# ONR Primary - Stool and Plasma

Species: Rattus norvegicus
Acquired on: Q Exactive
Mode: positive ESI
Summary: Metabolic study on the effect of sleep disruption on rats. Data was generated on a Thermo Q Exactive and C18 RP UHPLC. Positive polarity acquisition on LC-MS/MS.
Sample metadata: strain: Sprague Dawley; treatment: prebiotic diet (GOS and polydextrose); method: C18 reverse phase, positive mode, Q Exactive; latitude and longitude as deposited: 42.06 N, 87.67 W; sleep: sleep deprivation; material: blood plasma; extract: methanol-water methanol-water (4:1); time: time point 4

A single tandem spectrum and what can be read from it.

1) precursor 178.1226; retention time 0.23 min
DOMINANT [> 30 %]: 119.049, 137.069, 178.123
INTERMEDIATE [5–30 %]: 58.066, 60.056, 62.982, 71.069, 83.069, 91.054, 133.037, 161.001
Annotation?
Ion formula C11H16NO+; adduct and structure open. Estimated probability 1.00.
Structure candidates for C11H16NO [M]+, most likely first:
0.43 trimethyl(phenacyl)azanium, C[N+](C)(C)CC(=O)c1ccccc1
0.57 not listed
Annotated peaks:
58.066 = C3H8N+
91.054 = C7H7+
119.049 = C8H7O+
178.123 = precursor
